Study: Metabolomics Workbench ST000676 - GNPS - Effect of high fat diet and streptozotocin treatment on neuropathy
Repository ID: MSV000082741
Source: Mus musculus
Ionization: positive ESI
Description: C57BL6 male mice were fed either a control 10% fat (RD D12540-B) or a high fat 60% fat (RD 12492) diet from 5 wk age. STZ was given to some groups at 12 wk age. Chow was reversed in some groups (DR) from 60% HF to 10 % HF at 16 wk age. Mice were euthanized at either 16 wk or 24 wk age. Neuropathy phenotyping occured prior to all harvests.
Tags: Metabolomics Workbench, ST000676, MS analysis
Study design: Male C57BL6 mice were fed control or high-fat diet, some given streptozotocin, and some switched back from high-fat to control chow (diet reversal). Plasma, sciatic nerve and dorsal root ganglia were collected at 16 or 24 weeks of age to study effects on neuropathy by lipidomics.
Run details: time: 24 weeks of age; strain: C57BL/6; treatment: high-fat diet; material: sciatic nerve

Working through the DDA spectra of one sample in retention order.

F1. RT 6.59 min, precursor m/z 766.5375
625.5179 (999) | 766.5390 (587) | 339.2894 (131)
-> Level 3: PE 38:5 | C43H76NO8P | [M+H]+. Sum composition; the individual chains are not resolved.
Annotated peaks: 339.2894 C21H39O3+ | 766.5390 C43H77NO8P+ (precursor)

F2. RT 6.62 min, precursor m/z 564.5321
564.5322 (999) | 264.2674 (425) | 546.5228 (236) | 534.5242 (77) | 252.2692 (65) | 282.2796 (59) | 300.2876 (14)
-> Fragments are those of a ceramide. Mass fits Cer 18:1;O2/18:1, C36H69NO3, as [M+H]+.
Annotated peaks: 252.2692 C17H34N+ | 282.2796 C18H36NO+ | 534.5242 C35H68NO2+ loss of CH2O | 546.5228 C36H68NO2+ loss of H2O | 564.5322 C36H70NO3+ (precursor)

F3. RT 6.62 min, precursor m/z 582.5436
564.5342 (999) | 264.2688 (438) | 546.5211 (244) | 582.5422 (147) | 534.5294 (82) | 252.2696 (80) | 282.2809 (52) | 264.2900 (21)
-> [M+H]+ of Cer 36:1;O3, C36H71NO4.
Annotated peaks: 252.2696 C17H34N+ | 264.2688 C18H34N+ | 282.2809 C18H36NO+ | 564.5342 C36H70NO3+ loss of H2O | 582.5422 C36H72NO4+ (precursor)

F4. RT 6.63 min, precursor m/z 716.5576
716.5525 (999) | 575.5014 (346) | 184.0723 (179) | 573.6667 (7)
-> Lipid: PC O-32:2 (C40H78NO7P, [M+H]+).
Annotated peaks: 184.0723 C9H12O4+• | 575.5014 C37H67O4+ loss of C3H12NO3P | 716.5525 C40H79NO7P+ (precursor)

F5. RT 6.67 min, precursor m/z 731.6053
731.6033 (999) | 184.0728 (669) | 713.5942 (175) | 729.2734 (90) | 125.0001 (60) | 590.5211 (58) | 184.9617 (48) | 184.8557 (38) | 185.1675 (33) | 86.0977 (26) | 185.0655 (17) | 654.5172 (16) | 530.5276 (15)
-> Level 3: SM 36:1;O2 | C41H83N2O6P | [M+H]+. Sum composition; the individual chains are not resolved.
Annotated peaks: 125.0001 C2H6O4P+ | 184.0728 C5H15NO4P+ | 713.5942 C41H82N2O5P+ loss of H2O | 731.6033 C41H84N2O6P+ (precursor)

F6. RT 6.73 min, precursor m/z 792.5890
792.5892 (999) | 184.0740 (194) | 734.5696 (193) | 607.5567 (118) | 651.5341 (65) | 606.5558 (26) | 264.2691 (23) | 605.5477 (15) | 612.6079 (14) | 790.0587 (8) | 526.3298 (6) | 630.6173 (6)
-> ether phosphatidylcholine; PC O-38:6; C46H82NO7P; [M+H]+. Only the total of carbons and double bonds is known.
Annotated peaks: 184.0740 C5H15NO4P+ | 264.2691 C18H34N+ | 605.5477 C39H73O4+ loss of C7H10NO3P | 612.6079 C42H78NO+ loss of C4H5O6P | 792.5892 C46H83NO7P+ (precursor)

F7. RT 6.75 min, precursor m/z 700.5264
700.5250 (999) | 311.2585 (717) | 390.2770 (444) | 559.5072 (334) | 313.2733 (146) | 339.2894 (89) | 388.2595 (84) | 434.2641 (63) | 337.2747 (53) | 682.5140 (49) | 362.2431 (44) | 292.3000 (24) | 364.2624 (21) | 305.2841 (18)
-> Ion C39H75NO7P+, likely [M+H]+ of C39H74NO7P; structure open. Likely class: Glycerophospholipids.
Annotated peaks: 311.2585 C19H35O3+ | 313.2733 C19H37O3+ | 337.2747 C21H37O3+ | 339.2894 C21H39O3+ | 388.2595 C20H39NO4P+ | 390.2770 C20H41NO4P+ | 559.5072 C37H67O3+ loss of C2H8NO4P | 682.5140 C39H73NO6P+ loss of H2O | 700.5250 C39H75NO7P+ (precursor)

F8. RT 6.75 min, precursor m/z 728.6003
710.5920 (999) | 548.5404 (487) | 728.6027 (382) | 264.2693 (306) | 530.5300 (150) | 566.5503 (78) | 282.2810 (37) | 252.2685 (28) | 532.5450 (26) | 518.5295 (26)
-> hexosylceramide; HexCer 18:1;O2/18:0; C42H81NO8; [M+H]+.
Annotated peaks: 264.2693 C18H34N+ | 530.5300 C36H68NO+ loss of C6H14O7 | 548.5404 C36H70NO2+ loss of C6H12O6 | 566.5503 C36H72NO3+ loss of C6H10O5 | 710.5920 C42H80NO7+ loss of H2O | 728.6027 C42H82NO8+ (precursor)

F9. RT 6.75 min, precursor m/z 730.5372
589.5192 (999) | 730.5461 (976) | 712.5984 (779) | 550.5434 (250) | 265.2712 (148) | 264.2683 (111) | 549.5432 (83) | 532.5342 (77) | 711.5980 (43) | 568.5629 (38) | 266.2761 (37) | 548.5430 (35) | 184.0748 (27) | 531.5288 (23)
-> Lipid: PE 35:2 (C40H76NO8P, [M+H]+).
Annotated peaks: 264.2683 C18H34N+ | 589.5192 C38H69O4+ loss of C2H8NO4P | 730.5461 C40H77NO8P+ (precursor)

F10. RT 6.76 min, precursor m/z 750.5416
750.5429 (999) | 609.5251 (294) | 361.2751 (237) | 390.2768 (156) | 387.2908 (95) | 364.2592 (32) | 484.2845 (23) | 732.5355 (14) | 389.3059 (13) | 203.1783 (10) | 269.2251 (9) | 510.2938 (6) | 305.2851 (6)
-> Ion C43H77NO7P+, likely [M+H]+ of C43H76NO7P; structure open.
Annotated peaks: 361.2751 C23H37O3+ | 387.2908 C25H39O3+ | 389.3059 C25H41O3+ | 390.2768 C20H41NO4P+ | 484.2845 C25H43NO6P+ | 609.5251 C41H69O3+ loss of C2H8NO4P | 732.5355 C43H75NO6P+ loss of H2O | 750.5429 C43H77NO7P+ (precursor)

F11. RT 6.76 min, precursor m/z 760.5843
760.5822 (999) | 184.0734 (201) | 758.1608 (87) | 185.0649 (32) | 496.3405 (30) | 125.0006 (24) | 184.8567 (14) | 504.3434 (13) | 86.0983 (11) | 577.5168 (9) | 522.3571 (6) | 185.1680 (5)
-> [M+H]+ of PC 34:1, C42H82NO8P (rule-based lipid annotation).
Annotated peaks: 125.0006 C2H6O4P+ | 184.0734 C5H15NO4P+ | 496.3405 C24H51NO7P+ | 504.3434 C26H51NO6P+ | 577.5168 C37H69O4+ loss of C5H14NO4P | 760.5822 C42H83NO8P+ (precursor)

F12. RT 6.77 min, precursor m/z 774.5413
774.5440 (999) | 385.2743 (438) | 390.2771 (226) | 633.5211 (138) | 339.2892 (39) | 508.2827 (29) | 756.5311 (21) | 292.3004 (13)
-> Ion C45H77NO7P+, likely [M+H]+ of C45H76NO7P; structure open.
Annotated peaks: 339.2892 C21H39O3+ | 385.2743 C25H37O3+ | 390.2771 C20H41NO4P+ | 508.2827 C27H43NO6P+ | 756.5311 C45H75NO6P+ loss of H2O | 774.5440 C45H77NO7P+ (precursor)

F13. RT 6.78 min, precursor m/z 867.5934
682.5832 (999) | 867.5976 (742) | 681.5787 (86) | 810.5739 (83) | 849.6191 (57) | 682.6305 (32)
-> Unknown.

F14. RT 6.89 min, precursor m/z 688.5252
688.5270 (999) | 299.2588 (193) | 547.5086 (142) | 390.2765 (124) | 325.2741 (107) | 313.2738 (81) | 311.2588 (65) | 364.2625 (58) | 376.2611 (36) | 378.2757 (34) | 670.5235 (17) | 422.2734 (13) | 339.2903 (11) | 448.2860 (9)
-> Ion C38H75NO7P+, likely [M+H]+ of C38H74NO7P; structure open.
Annotated peaks: 299.2588 C18H35O3+ | 311.2588 C19H35O3+ | 313.2738 C19H37O3+ | 325.2741 C20H37O3+ | 339.2903 C21H39O3+ | 376.2611 C19H39NO4P+ | 378.2757 C19H41NO4P+ | 390.2765 C20H41NO4P+ | 547.5086 C36H67O3+ loss of C2H8NO4P | 688.5270 C38H75NO7P+ (precursor)

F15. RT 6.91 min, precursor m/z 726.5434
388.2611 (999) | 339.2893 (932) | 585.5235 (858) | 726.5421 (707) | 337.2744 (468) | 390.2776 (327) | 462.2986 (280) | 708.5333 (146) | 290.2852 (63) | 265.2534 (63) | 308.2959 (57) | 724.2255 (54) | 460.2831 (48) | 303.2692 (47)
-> Ion C41H77NO7P+, likely [M+H]+ of C41H76NO7P; structure open. Likely class: Glycerophospholipids.
Annotated peaks: 265.2534 C18H33O+ | 290.2852 C20H36N+ | 303.2692 C21H35O+ | 308.2959 C20H38NO+ | 337.2744 C21H37O3+ | 339.2893 C21H39O3+ | 388.2611 C20H39NO4P+ | 460.2831 C23H43NO6P+ | 462.2986 C23H45NO6P+ | 585.5235 C39H69O3+ loss of C2H8NO4P | 708.5333 C41H75NO6P+ loss of H2O | 726.5421 C41H77NO7P+ (precursor)

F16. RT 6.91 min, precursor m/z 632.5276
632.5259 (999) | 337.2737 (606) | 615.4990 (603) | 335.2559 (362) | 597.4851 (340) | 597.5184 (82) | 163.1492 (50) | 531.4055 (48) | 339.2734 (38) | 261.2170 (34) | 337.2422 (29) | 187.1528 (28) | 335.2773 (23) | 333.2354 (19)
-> Lipid: DG 18:2_18:3 (C39H66O5, [M+NH4]+).
Annotated peaks: 163.1492 C12H19+ | 337.2737 C21H37O3+ | 531.4055 C33H55O5+ loss of C6H15N | 615.4990 C39H67O5+ loss of NH3 | 632.5259 C39H70NO5+ (precursor)

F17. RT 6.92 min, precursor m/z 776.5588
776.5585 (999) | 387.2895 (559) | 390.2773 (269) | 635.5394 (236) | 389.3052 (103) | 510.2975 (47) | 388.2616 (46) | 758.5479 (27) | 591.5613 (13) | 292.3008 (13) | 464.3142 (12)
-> Ion C45H79NO7P+, likely [M+H]+ of C45H78NO7P; structure open. Likely class: Glycerophospholipids.
Annotated peaks: 387.2895 C25H39O3+ | 388.2616 C20H39NO4P+ | 389.3052 C25H41O3+ | 390.2773 C20H41NO4P+ | 510.2975 C27H45NO6P+ | 635.5394 C43H71O3+ loss of C2H8NO4P | 758.5479 C45H77NO6P+ loss of H2O | 776.5585 C45H79NO7P+ (precursor)

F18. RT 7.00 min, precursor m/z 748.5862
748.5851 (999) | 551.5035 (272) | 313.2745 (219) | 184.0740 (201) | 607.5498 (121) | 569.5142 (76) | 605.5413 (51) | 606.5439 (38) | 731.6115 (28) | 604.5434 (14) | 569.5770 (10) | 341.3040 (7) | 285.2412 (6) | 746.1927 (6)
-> PC 33:0, C41H82NO8P, [M+H]+; phosphatidylcholine by its class-specific fragments.
Annotated peaks: 184.0740 C5H15NO4P+ | 313.2745 C19H37O3+ | 551.5035 C35H67O4+ loss of C6H16NO4P | 569.5142 C35H69O5+ loss of C6H14NO3P | 604.5434 C35H75NO4P+ loss of C6H8O4 | 606.5439 C38H72NO4+ loss of C3H11O4P | 748.5851 C41H83NO8P+ (precursor)

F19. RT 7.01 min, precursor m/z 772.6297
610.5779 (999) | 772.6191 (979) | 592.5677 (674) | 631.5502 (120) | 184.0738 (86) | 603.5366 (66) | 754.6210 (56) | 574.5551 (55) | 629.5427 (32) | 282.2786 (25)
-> Ion C44H86NO9+, likely [M+H]+ of C44H85NO9; structure open.
Annotated peaks: 574.5551 C38H72NO2+ loss of C6H14O7 | 592.5677 C38H74NO3+ loss of C6H12O6 | 610.5779 C38H76NO4+ loss of C6H10O5 | 631.5502 C37H75O7+ loss of C7H11NO2 | 754.6210 C44H84NO8+ loss of H2O

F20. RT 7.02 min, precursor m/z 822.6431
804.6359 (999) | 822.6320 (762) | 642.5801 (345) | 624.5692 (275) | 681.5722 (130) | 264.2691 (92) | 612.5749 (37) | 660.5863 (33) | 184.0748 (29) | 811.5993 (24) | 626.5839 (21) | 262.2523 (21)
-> [M+H]+ of HexCer 42:4;O3, C48H87NO9.
Annotated peaks: 264.2691 C18H34N+ | 804.6359 C48H86NO8+ loss of H2O

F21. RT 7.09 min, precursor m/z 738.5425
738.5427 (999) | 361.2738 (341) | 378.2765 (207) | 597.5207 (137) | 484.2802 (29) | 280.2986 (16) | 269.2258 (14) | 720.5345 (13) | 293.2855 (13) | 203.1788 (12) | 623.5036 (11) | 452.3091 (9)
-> Ion C42H77NO7P+, likely [M+H]+ of C42H76NO7P; structure open.
Annotated peaks: 361.2738 C23H37O3+ | 378.2765 C19H41NO4P+ | 484.2802 C25H43NO6P+ | 738.5427 C42H77NO7P+ (precursor)

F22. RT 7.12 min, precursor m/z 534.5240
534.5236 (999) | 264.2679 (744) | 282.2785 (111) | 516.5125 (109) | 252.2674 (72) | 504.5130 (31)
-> Composition C35H68NO2+; not identified further.
Annotated peaks: 264.2679 C18H34N+ | 282.2785 C18H36NO+ | 504.5130 C34H66NO+ loss of CH2O | 516.5125 C35H66NO+ loss of H2O | 534.5236 C35H68NO2+ (precursor)

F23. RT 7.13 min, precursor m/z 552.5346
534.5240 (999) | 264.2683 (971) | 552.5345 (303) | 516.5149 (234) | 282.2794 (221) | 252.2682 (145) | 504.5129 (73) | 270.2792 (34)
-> [M+H]+ of Cer 18:1;O2/17:0, C35H69NO3 (rule-based lipid annotation). Double-bond positions are not determined.
Annotated peaks: 252.2682 C17H34N+ | 264.2683 C18H34N+ | 282.2794 C18H36NO+ | 504.5129 C34H66NO+ loss of CH4O2 | 516.5149 C35H66NO+ loss of 2 H2O | 534.5240 C35H68NO2+ loss of H2O | 552.5345 C35H70NO3+ (precursor)

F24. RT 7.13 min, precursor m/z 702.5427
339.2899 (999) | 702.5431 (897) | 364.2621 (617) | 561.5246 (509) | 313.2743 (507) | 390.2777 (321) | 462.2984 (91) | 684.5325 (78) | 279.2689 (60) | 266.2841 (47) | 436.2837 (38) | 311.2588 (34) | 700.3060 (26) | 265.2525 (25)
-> Ion C39H77NO7P+, likely [M+H]+ of C39H76NO7P; structure open.
Annotated peaks: 266.2841 C18H36N+ | 279.2689 C19H35O+ | 313.2743 C19H37O3+ | 339.2899 C21H39O3+ | 390.2777 C20H41NO4P+ | 462.2984 C23H45NO6P+ | 561.5246 C37H69O3+ loss of C2H8NO4P | 684.5325 C39H75NO6P+ loss of H2O | 702.5431 C39H77NO7P+ (precursor)

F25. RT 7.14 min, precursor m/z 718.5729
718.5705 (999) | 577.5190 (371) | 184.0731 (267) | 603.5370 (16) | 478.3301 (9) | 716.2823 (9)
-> [M+H]+ of PC O-32:1, C40H80NO7P (rule-based lipid annotation). Sum composition; the individual chains are not resolved.
Annotated peaks: 184.0731 C5H15NO4P+ | 577.5190 C37H69O4+ loss of C3H12NO3P | 603.5370 C39H71O4+ loss of CH10NO3P | 718.5705 C40H81NO7P+ (precursor)

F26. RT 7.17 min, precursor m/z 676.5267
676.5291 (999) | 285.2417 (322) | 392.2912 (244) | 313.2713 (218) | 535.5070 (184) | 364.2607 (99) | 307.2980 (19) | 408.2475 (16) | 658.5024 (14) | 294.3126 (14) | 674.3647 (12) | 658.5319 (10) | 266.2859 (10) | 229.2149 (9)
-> Ion C37H75NO7P+, likely [M+H]+ of C37H74NO7P; structure open. Likely class: Glycerophospholipids.
Annotated peaks: 285.2417 C17H33O3+ | 364.2607 C18H39NO4P+ | 392.2912 C20H43NO4P+ | 535.5070 C35H67O3+ loss of C2H8NO4P | 676.5291 C37H75NO7P+ (precursor)

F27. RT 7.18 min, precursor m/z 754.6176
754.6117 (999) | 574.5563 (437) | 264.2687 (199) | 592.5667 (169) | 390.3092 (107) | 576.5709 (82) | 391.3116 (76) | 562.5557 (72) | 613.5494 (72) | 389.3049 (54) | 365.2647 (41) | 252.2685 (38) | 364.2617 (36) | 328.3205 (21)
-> Head-group and chain ions give hexosylceramide: HexCer 18:1;O2/20:1, C44H83NO8, [M+H]+.
Annotated peaks: 252.2685 C17H34N+ | 264.2687 C18H34N+ | 328.3205 C20H42NO2+ | 389.3049 C25H41O3+ | 562.5557 C37H72NO2+ loss of C7H12O6 | 574.5563 C38H72NO2+ loss of C6H12O6 | 576.5709 C38H74NO2+ loss of C6H10O6 | 592.5667 C38H74NO3+ loss of C6H10O5 | 754.6117 C44H84NO8+ (precursor)

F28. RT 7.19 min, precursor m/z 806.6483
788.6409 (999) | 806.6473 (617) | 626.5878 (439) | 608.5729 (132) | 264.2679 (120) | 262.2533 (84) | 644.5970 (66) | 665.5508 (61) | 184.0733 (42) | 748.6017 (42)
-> Ion C48H88NO8+, likely [M+H]+ of C48H87NO8; structure open.
Annotated peaks: 262.2533 C18H32N+ | 264.2679 C18H34N+ | 626.5878 C42H76NO2+ loss of C6H12O6 | 644.5970 C42H78NO3+ loss of C6H10O5 | 788.6409 C48H86NO7+ loss of H2O | 806.6473 C48H88NO8+ (precursor)

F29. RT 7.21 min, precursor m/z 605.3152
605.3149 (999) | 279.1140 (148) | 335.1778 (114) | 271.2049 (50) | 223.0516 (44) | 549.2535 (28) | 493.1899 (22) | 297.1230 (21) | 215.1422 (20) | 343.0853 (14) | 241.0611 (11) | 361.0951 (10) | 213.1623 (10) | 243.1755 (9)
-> Level 2: Bis (2,4-di-tert-butylphenyl) pentaerythritol diphosphite | C33H50O6P2 | [M+H]+ | CC(C)(C)c1ccc(OP2OCC3(CO2)COP(Oc2ccc(C(C)(C)C)cc2C(C)(C)C)OC3)c(C(C)(C)C)c1.
Annotated peaks: 215.1422 C15H19O+ | 223.0516 C11H12O3P+ | 243.1755 C17H23O+ | 271.2049 C19H27O+ | 335.1778 C19H28O3P+ | 605.3149 C33H51O6P2+ (precursor)

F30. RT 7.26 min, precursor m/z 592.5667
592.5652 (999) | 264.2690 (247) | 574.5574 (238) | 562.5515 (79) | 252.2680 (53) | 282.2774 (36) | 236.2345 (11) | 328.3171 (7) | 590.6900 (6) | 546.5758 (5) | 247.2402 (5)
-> Head-group and chain ions give ceramide: Cer 18:1;O2/20:1, C38H73NO3, [M+H]+.
Annotated peaks: 252.2680 C17H34N+ | 264.2690 C18H34N+ | 574.5574 C38H72NO2+ loss of H2O | 592.5652 C38H74NO3+ (precursor)

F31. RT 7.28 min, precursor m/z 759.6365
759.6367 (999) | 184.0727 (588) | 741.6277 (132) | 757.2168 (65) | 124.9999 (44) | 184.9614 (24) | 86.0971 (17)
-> Level 3: SM 38:1;O2 | C43H87N2O6P | [M+H]+.
Annotated peaks: 124.9999 C2H6O4P+ | 184.0727 C5H15NO4P+ | 741.6277 C43H86N2O5P+ loss of H2O | 759.6367 C43H88N2O6P+ (precursor)

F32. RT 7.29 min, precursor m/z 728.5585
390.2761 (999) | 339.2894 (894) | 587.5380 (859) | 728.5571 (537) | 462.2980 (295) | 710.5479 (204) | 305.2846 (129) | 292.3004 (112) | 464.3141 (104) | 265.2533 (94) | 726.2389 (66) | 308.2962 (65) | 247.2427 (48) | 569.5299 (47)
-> Ion C41H79NO7P+, likely [M+H]+ of C41H78NO7P; structure open.
Annotated peaks: 247.2427 C18H31+ | 265.2533 C18H33O+ | 292.3004 C20H38N+ | 305.2846 C21H37O+ | 308.2962 C20H38NO+ | 339.2894 C21H39O3+ | 390.2761 C20H41NO4P+ | 462.2980 C23H45NO6P+ | 464.3141 C23H47NO6P+ | 569.5299 C39H69O2+ loss of C2H10NO5P | 587.5380 C39H71O3+ loss of C2H8NO4P | 710.5479 C41H77NO6P+ loss of H2O | 728.5571 C41H79NO7P+ (precursor)

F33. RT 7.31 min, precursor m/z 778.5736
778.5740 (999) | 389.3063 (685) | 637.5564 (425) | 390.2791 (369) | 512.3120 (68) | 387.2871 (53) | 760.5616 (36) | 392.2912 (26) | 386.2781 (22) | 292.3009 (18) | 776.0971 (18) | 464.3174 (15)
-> Ion C45H81NO7P+, likely [M+H]+ of C45H80NO7P; structure open.
Annotated peaks: 389.3063 C25H41O3+ | 512.3120 C27H47NO6P+ | 637.5564 C43H73O3+ loss of C2H8NO4P | 760.5616 C45H79NO6P+ loss of H2O | 778.5740 C45H81NO7P+ (precursor)
